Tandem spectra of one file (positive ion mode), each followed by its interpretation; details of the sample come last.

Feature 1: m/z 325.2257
[56.0492,63] C3H6N+
[84.0822,75]
[86.0962,660] C5H12N+
[91.0539,1000] C7H7+
[93.0687,66]
[95.0848,62] C7H11+
[98.9838,357]
[233.1652,350] C14H21N2O+
[234.1675,114]
[325.2249,251] C21H29N2O+ precursor
Identity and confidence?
Denatonium, CC[N+](CC)(CC(=O)Nc1c(C)cccc1C)Cc1ccccc1 or a close isomer (C21H29N2O, [M]+). (p = 0.91). Retention time: 20.8 min.
Structure candidates for C21H29N2O [M]+, most likely first: Denatonium, CC[N+](CC)(CC(=O)Nc1c(C)cccc1C)Cc1ccccc1, p=0.43; none of these, p=0.57

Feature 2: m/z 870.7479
[109.0999,331]
[133.1018,311] C10H13+
[135.1165,286] C10H15+
[573.4870,741] C37H65O4+
[574.4974,293] C37H66O4+•
[575.5046,1000] C37H67O4+
[576.5062,281]
[597.4926,865]
[598.4903,408]
[870.7582,525] C55H100NO6+ precursor
Identity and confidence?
Likely formula C55H96O6 ([M+NH4]+, ion C55H100NO6+). (p = 0.99). Retention time: 20.9 min.

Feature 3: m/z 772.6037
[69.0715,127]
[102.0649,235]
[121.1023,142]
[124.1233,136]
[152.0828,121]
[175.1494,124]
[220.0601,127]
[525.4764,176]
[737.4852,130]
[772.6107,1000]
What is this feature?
Not annotated. Retention time: 20.9 min.

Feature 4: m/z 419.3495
[57.0696,162] C4H9+
[71.0850,181] C5H11+
[90.9752,65]
[107.0491,1000] C7H7O+
[108.0534,96]
[121.0632,85]
[149.0230,116]
[149.0599,64] C9H9O2+
[167.0728,65]
[282.9570,66]
What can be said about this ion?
Likely formula C27H46O3 ([M+H]+, ion C27H47O3+). (p = 0.96). Retention time: 21.2 min.
Structure candidates for C27H46O3 [M+H]+, most likely first: octadecyl 3-(4-hydroxyphenyl)propanoate, CCCCCCCCCCCCCCCCCCOC(=O)CCc1ccc(O)cc1, p=0.16; none of these, p=0.84

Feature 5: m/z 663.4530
[383.1372,331]
[439.2049,749] C26H32O4P+
[440.2104,175]
[495.2654,1000] C30H40O4P+
[496.2643,169]
[496.2987,104]
[551.3295,346] C34H48O4P+
[607.3884,191] C38H56O4P+
[608.3881,147]
[663.4528,322] C42H64O4P+ precursor
Identity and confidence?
Level 3: C42H63O4P | [M+H]+ | Tris(2,4-di-tert-butylphenyl)phosphate or isomer | CC(C)(C)c1ccc(OP(=O)(Oc2ccc(C(C)(C)C)cc2C(C)(C)C)Oc2ccc(C(C)(C)C)cc2C(C)(C)C)c(C(C)(C)C)c1. Retention time: 21.6 min.

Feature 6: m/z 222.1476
[55.0543,77] C4H7+
[58.0656,114] C3H8N+
[58.9419,81]
[84.0813,68] C5H10N+
[91.0550,1000] C7H7+
[109.1023,71]
[120.0791,101]
[121.0380,75]
[136.0849,114]
[168.0102,101]
Annotation?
Ion formula C13H20NO2+; adduct and structure open. (p = 0.97). Retention time: 21.7 min.

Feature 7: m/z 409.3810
[91.0529,425]
[95.0853,1000] C7H11+
[109.1002,362] C8H13+
[119.0847,288] C9H11+
[121.1017,290] C9H13+
[135.1143,388]
[137.1316,836] C10H17+
[147.1193,412]
[149.1310,459]
[409.3822,723] C30H49+ precursor
What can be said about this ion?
Ion formula C30H49+; adduct and structure open. (p = 0.99). Retention time: 22.0 min.

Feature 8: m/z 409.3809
[81.0701,419] C6H9+
[93.0698,236] C7H9+
[95.0852,1000] C7H11+
[105.0705,172] C8H9+
[109.1009,686] C8H13+
[123.1187,262]
[135.1175,339] C10H15+
[137.1318,672] C10H17+
[203.1781,178]
[409.3844,246] C30H49+ precursor
What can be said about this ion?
Ion formula C30H49+; adduct and structure open. (p = 1.00). Retention time: 22.0 min.

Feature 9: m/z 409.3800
[79.0536,145] C6H7+
[81.0700,697] C6H9+
[95.0850,527] C7H11+
[107.0854,219] C8H11+
[109.1013,382] C8H13+
[121.1003,157] C9H13+
[123.1164,451] C9H15+
[135.1164,175] C10H15+
[137.1328,1000] C10H17+
[409.3811,307] C30H49+ precursor
Best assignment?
Ion formula C30H49+; adduct and structure open. (p = 0.99). Retention time: 22.1 min.

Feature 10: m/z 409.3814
[81.0697,475] C6H9+
[95.0853,1000] C7H11+
[109.1006,539] C8H13+
[121.1013,295] C9H13+
[123.1168,242] C9H15+
[137.1322,613] C10H17+
[147.1156,286]
[149.1307,323]
[189.1640,178] C14H21+
[409.3828,579] C30H49+ precursor
Which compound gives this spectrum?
Ion formula C30H49+; adduct and structure open. (p = 1.00). Retention time: 22.1 min.

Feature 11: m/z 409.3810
[81.0707,394] C6H9+
[93.0681,269]
[95.0859,952] C7H11+
[109.1012,661] C8H13+
[123.1149,447]
[135.1152,276]
[137.1325,1000] C10H17+
[149.1324,276] C11H17+
[175.1486,236] C13H19+
[409.3848,401] C30H49+ precursor
What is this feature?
Ion formula C30H49+; adduct and structure open. (p = 0.92). Retention time: 22.7 min.

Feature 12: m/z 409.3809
[57.0694,270] C4H9+
[81.0696,331] C6H9+
[95.0853,759] C7H11+
[107.0864,358] C8H11+
[109.1006,484] C8H13+
[123.1159,247] C9H15+
[135.1165,310] C10H15+
[137.1315,1000] C10H17+
[147.1184,227]
[409.3816,258] C30H49+ precursor
Best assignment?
Ion formula C30H49+; adduct and structure open. (p = 0.98). Retention time: 22.7 min.
Structure candidates for C30H50O [M+H-H2O]+, most likely first: Citrostadienol, CC=C(CCC(C)C1CCC2C3=CCC4C(C)C(O)CCC4(C)C3CCC21C)C(C)C, p=0.07; C=C(C(C)C)C(CC)CC(C)C1CCC2C3CC=C4CC(O)CCC4(C)C3CCC12C, p=0.05; none of these, p=0.88

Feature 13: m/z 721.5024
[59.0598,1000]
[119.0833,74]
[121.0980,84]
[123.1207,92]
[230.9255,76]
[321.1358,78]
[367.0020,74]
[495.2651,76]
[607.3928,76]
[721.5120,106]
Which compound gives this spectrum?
Unassigned. Retention time: 22.7 min.

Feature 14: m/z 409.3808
[81.0693,390] C6H9+
[95.0852,442] C7H11+
[109.1007,594] C8H13+
[135.1157,210]
[137.1322,1000] C10H17+
[149.1306,217]
[163.1461,141]
[231.2113,141] C17H27+
[259.2422,159] C19H31+
[409.3849,528] C30H49+ precursor
Which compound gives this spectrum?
Ion formula C30H49+; adduct and structure open. (p = 1.00). Retention time: 23.0 min.

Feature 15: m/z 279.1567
[45.0326,188] C2H5O+
[55.0533,100] C4H7+
[57.0334,115] C3H5O+
[57.0687,213]
[67.0588,151]
[82.0684,107]
[94.0778,119]
[121.0731,126]
[149.0227,1000] C8H5O3+
[198.1314,111]
What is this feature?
Likely formula C16H22O4 ([M+H]+, ion C16H23O4+). (p = 0.90). Retention time: 23.0 min.
Structure candidates for C16H22O4 [M+H]+, most likely first: Dibutyl phthalate, CCCCOC(=O)c1ccccc1C(=O)OCCCC, p=0.26; Diisobutyl phthalate, CC(C)COC(=O)c1ccccc1C(=O)OCC(C)C, p=0.07; Octyl hydrogen phthalate, CCCCCCCCOC(=O)c1ccccc1C(=O)O, p=0.05; Butyl isobutyl phthalate, CCCCOC(=O)c1ccccc1C(=O)OCC(C)C, p=0.05; none of these, p=0.57

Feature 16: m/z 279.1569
[57.0699,220] C4H9+
[67.0525,98]
[72.0436,109]
[87.0715,98]
[94.9990,94]
[105.0461,104]
[121.0273,274] C7H5O2+
[149.0238,1000] C8H5O3+
[150.0266,161]
[219.0514,96]
Annotation?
Likely formula C16H22O4 ([M+H]+, ion C16H23O4+). (p = 0.92). Retention time: 23.3 min.
Structure candidates for C16H22O4 [M+H]+, most likely first: Diisobutyl phthalate, CC(C)COC(=O)c1ccccc1C(=O)OCC(C)C, p=0.26; Dibutyl phthalate, CCCCOC(=O)c1ccccc1C(=O)OCCCC, p=0.04; none of these, p=0.70

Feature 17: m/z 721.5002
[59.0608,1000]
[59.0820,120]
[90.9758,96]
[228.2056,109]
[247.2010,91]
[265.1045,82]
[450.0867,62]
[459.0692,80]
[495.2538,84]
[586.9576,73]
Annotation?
Unassigned. Retention time: 23.3 min.

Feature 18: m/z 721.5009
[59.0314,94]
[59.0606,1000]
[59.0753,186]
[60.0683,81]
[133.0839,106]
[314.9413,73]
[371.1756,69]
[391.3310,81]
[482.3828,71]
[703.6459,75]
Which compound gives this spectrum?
No annotation. Retention time: 23.3 min.

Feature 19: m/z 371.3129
[57.0699,178] C4H9+
[71.0864,105] C5H11+
[83.0498,70] C5H7O+
[91.0549,169] C7H7+
[101.0599,211] C5H9O2+
[107.9646,84]
[113.0482,71]
[129.0544,1000] C6H9O3+
[147.0646,235] C6H11O4+
[237.0102,77]
What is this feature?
Ion formula C22H43O4+; adduct and structure open. (p = 1.00). Retention time: 23.3 min.

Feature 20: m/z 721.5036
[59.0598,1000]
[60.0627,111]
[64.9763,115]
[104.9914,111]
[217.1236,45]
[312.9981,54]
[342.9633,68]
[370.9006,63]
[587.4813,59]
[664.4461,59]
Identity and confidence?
No confident match or formula. Retention time: 23.5 min.

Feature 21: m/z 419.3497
[57.0693,270] C4H9+
[59.0601,105]
[85.1022,124]
[107.0496,1000] C7H7O+
[108.0550,82]
[121.0655,52] C8H9O+
[123.1143,48]
[149.0234,271]
[149.0591,211] C9H9O2+
[217.0768,55]
What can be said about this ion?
Likely formula C27H46O3 ([M+H]+, ion C27H47O3+). (p = 0.96). Retention time: 24.7 min.
Structure candidates for C27H46O3 [M+H]+, most likely first: octadecyl 3-(4-hydroxyphenyl)propanoate, CCCCCCCCCCCCCCCCCCOC(=O)CCc1ccc(O)cc1, p=0.34; 3-(4-octadecoxyphenyl)propanoic acid, CCCCCCCCCCCCCCCCCCOc1ccc(CCC(=O)O)cc1, p=0.04; none of these, p=0.62

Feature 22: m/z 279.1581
[57.0683,125]
[71.0848,117] C5H11+
[77.0389,106] C6H5+
[91.0540,161] C7H7+
[121.0276,150] C7H5O2+
[121.0482,104]
[122.0412,123]
[122.0923,104]
[149.0229,1000] C8H5O3+
[149.0938,121]
Annotation?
Likely formula C16H22O4 ([M+H]+, ion C16H23O4+). (p = 0.90). Retention time: 24.8 min.
Structure candidates for C16H22O4 [M+H]+, most likely first: Octyl hydrogen phthalate, CCCCCCCCOC(=O)c1ccccc1C(=O)O, p=0.11; Diisobutyl phthalate, CC(C)COC(=O)c1ccccc1C(=O)OCC(C)C, p=0.07; Dibutyl phthalate, CCCCOC(=O)c1ccccc1C(=O)OCCCC, p=0.06; none of these, p=0.76

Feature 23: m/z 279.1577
[57.0696,231] C4H9+
[109.1020,89] C8H13+
[121.0284,194] C7H5O2+
[123.0828,192]
[135.0831,110]
[141.0739,110]
[149.0226,1000] C8H5O3+
[151.1512,97]
[173.1315,91] C13H17+
[202.0451,95]
Annotation?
Likely formula C16H22O4 ([M+H]+, ion C16H23O4+). (p = 0.90). Retention time: 25.1 min.
Structure candidates for C16H22O4 [M+H]+, most likely first: Dibutyl phthalate, CCCCOC(=O)c1ccccc1C(=O)OCCCC, p=0.26; O=C1CCC2(CC1)OOC1(O2)C2CC3CC(C2)CC1C3, p=0.13; Diisobutyl phthalate, CC(C)COC(=O)c1ccccc1C(=O)OCC(C)C, p=0.11; Butyl isobutyl phthalate, CCCCOC(=O)c1ccccc1C(=O)OCC(C)C, p=0.05; Octyl hydrogen phthalate, CCCCCCCCOC(=O)c1ccccc1C(=O)O, p=0.03; none of these, p=0.42

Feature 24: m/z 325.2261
[56.0490,91] C3H6N+
[58.0657,79] C3H8N+
[59.0609,121]
[86.0966,824] C5H12N+
[91.0543,1000] C7H7+
[97.0804,82]
[98.9850,198]
[233.1658,178] C14H21N2O+
[234.1704,97]
[325.2232,191]
What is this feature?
[M]+ of C21H29N2O. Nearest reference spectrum Denatonium, CC[N+](CC)(CC(=O)Nc1c(C)cccc1C)Cc1ccccc1; the fit is partial, so an isomer is as likely. Retention time: 25.3 min.

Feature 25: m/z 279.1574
[57.0268,178]
[57.0701,256] C4H9+
[81.0694,158] C6H9+
[97.0643,202] C6H9O+
[112.0756,103]
[121.0290,385] C7H5O2+
[149.0228,1000] C8H5O3+
[150.0248,119]
[152.0185,101]
[167.0316,145]
Which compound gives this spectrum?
Likely formula C16H22O4 ([M+H]+, ion C16H23O4+). (p = 0.93). Retention time: 25.5 min.
Structure candidates for C16H22O4 [M+H]+, most likely first: Diisobutyl phthalate, CC(C)COC(=O)c1ccccc1C(=O)OCC(C)C, p=0.19; Dibutyl phthalate, CCCCOC(=O)c1ccccc1C(=O)OCCCC, p=0.05; Octyl hydrogen phthalate, CCCCCCCCOC(=O)c1ccccc1C(=O)O, p=0.03; none of these, p=0.73

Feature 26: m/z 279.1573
[79.0771,116]
[80.9459,102]
[81.0689,118] C6H9+
[93.0314,123]
[105.0427,141]
[121.0265,96]
[147.0436,130] C9H7O2+
[149.0226,1000] C8H5O3+
[149.0452,112]
[201.0465,139]
Which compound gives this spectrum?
Likely formula C16H22O4 ([M+H]+, ion C16H23O4+). Likely class: Benzene and substituted derivatives. (p = 0.94). Retention time: 25.8 min.
Structure candidates for C16H22O4 [M+H]+, most likely first: Octyl hydrogen phthalate, CCCCCCCCOC(=O)c1ccccc1C(=O)O, p=0.08; Diisobutyl phthalate, CC(C)COC(=O)c1ccccc1C(=O)OCC(C)C, p=0.08; O=C1CCC2(CC1)OOC1(O2)C2CC3CC(C2)CC1C3, p=0.04; none of these, p=0.80

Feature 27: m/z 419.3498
[71.0969,77]
[85.1004,87] C6H13+
[99.1166,79] C7H15+
[107.0486,1000] C7H7O+
[148.9934,59]
[149.0227,164]
[149.0582,171]
[150.0643,92]
[195.0998,61]
[226.9518,64]
Identity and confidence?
Ion formula C27H47O3+; adduct and structure open. (p = 0.93). Retention time: 25.8 min.
Structure candidates for C27H46O3 [M+H]+, most likely first: octadecyl 3-(4-hydroxyphenyl)propanoate, CCCCCCCCCCCCCCCCCCOC(=O)CCc1ccc(O)cc1, p=0.16; 3-(4-hydroxyphenyl)propyl octadecanoate, CCCCCCCCCCCCCCCCCC(=O)OCCCc1ccc(O)cc1, p=0.04; none of these, p=0.80

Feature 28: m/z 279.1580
[53.0377,110] C4H5+
[57.0707,154] C4H9+
[65.0405,103]
[83.0855,131] C6H11+
[99.0432,79] C5H7O2+
[103.0754,80] C5H11O2+
[112.0779,84]
[121.0275,84] C7H5O2+
[149.0228,1000] C8H5O3+
[223.1093,87]
Identity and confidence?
Likely formula C16H22O4 ([M+H]+, ion C16H23O4+). (p = 0.90). Retention time: 25.9 min.
Structure candidates for C16H22O4 [M+H]+, most likely first: Dibutyl phthalate, CCCCOC(=O)c1ccccc1C(=O)OCCCC, p=0.26; O=C1CCC2(CC1)OOC1(O2)C2CC3CC(C2)CC1C3, p=0.20; Diisobutyl phthalate, CC(C)COC(=O)c1ccccc1C(=O)OCC(C)C, p=0.17; Butyl isobutyl phthalate, CCCCOC(=O)c1ccccc1C(=O)OCC(C)C, p=0.03; 2-Methyl butyl propyl phthalate, CCCOC(=O)c1ccccc1C(=O)OCC(C)CC, p=0.03; none of these, p=0.31

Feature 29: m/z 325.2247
[68.0946,63]
[77.0384,56] C6H5+
[84.0794,92]
[86.0959,613] C5H12N+
[91.0543,1000] C7H7+
[92.0563,51]
[95.0860,50] C7H11+
[98.9844,264]
[119.0751,55]
[233.1657,280] C14H21N2O+
Identity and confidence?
Denatonium, CC[N+](CC)(CC(=O)Nc1c(C)cccc1C)Cc1ccccc1 or a close isomer (C21H29N2O, [M]+). (p = 0.91). Retention time: 26.0 min.
Structure candidates for C21H29N2O [M]+, most likely first: Denatonium, CC[N+](CC)(CC(=O)Nc1c(C)cccc1C)Cc1ccccc1, p=0.43; none of these, p=0.57

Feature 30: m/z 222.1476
[86.0952,134]
[91.0537,1000] C7H7+
[92.0591,113]
[106.0647,62] C7H8N+
[111.0430,58] C6H7O2+
[111.0797,56] C7H11O+
[121.0371,60]
[129.1018,148]
[131.0928,61]
[159.1153,70]
What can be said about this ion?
Ion formula C13H20NO2+; adduct and structure open. (p = 0.99). Retention time: 26.3 min.

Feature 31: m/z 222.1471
[81.0689,64] C6H9+
[91.0541,1000] C7H7+
[92.0562,70]
[129.1011,107]
[130.0976,73]
[136.1084,73]
[139.8377,95]
[161.1320,67] C12H17+
[162.1241,151]
[177.0639,79]
What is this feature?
Ion formula C13H20NO2+; adduct and structure open. (p = 0.97). Retention time: 26.7 min.

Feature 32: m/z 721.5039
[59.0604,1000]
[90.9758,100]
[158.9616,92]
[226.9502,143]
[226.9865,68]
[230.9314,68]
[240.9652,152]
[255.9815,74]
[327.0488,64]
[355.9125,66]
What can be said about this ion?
Unknown. Retention time: 26.7 min.

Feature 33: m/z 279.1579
[57.0717,364]
[101.0226,110] C4H5O3+
[101.0590,112] C5H9O2+
[121.0259,126]
[121.0404,110]
[149.0232,1000] C8H5O3+
[173.0555,110]
[188.1105,139]
[201.0486,194]
[222.1633,110]
What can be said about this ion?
Likely formula C16H22O4 ([M+H]+, ion C16H23O4+). (p = 0.94). Retention time: 27.2 min.
Structure candidates for C16H22O4 [M+H]+, most likely first: Dibutyl phthalate, CCCCOC(=O)c1ccccc1C(=O)OCCCC, p=0.26; Diisobutyl phthalate, CC(C)COC(=O)c1ccccc1C(=O)OCC(C)C, p=0.07; Octyl hydrogen phthalate, CCCCCCCCOC(=O)c1ccccc1C(=O)O, p=0.03; none of these, p=0.64

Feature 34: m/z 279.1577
[57.0709,330]
[94.0364,97]
[105.0682,97]
[107.0690,100]
[119.0851,213] C9H11+
[121.0289,145] C7H5O2+
[121.0422,107]
[135.0787,120]
[149.0233,1000] C8H5O3+
[277.1831,95]
Annotation?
Likely formula C16H22O4 ([M+H]+, ion C16H23O4+). (p = 0.90). Retention time: 27.4 min.
Structure candidates for C16H22O4 [M+H]+, most likely first: Dibutyl phthalate, CCCCOC(=O)c1ccccc1C(=O)OCCCC, p=0.10; Diisobutyl phthalate, CC(C)COC(=O)c1ccccc1C(=O)OCC(C)C, p=0.08; none of these, p=0.82

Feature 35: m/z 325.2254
[84.0802,152] C5H10N+
[86.0962,851] C5H12N+
[87.0985,78]
[91.0541,1000] C7H7+ benzyl/tropylium
[92.0582,71]
[98.9836,95]
[109.0997,48]
[135.0806,43]
[233.1645,354] C14H21N2O+
[234.1644,91]
What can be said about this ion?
[M]+, C21H29N2O, CC[N+](CC)(CC(=O)Nc1c(C)cccc1C)Cc1ccccc1, Denatonium [level 2]. Retention time: 27.5 min.

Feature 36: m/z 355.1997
[84.0801,112] C5H10N+
[86.0963,1000] C5H12N+
[87.0999,73]
[91.0540,581] C7H7+
[92.0574,71]
[247.1426,31]
[263.1388,149] C14H19N2O3+
[355.2009,218] C21H27N2O3+ precursor
Best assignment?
The ion is best explained as C21H27N2O3+. Retention time: 27.6 min.

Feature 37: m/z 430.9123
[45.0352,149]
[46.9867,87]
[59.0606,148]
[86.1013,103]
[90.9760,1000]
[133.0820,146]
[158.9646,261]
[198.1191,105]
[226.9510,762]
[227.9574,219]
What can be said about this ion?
Unknown. Retention time: 27.6 min.

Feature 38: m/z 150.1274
[45.0332,222]
[66.9363,90]
[77.0386,86] C6H5+
[79.0599,85]
[92.0510,83]
[107.0711,129]
[110.0625,90]
[122.0963,886] C8H12N+
[136.1018,93]
[150.1277,1000] C10H16N+ precursor
Identity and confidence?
Ion formula C10H16N+; adduct and structure open. (p = 0.93). Retention time: 27.6 min.

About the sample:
Sample origin: Nepenthes x ventrata
Mass spectrometer: Bruker Daltonics maXis series
Study design: Leaf blades and pitcher tissue of the carnivorous hybrid Nepenthes x ventrata were compared by untargeted LC-MS metabolomics. Pitchers were either fed Drosophila melanogaster for 72 h or left unfed, and polar and non-polar extracts were analysed.
Method: diluted 1:10 injection, positive mode
Treatment: untreated (no prey)
Time: 0 h
Extract: non-polar (MTBE)
Material: leaf blade
Project: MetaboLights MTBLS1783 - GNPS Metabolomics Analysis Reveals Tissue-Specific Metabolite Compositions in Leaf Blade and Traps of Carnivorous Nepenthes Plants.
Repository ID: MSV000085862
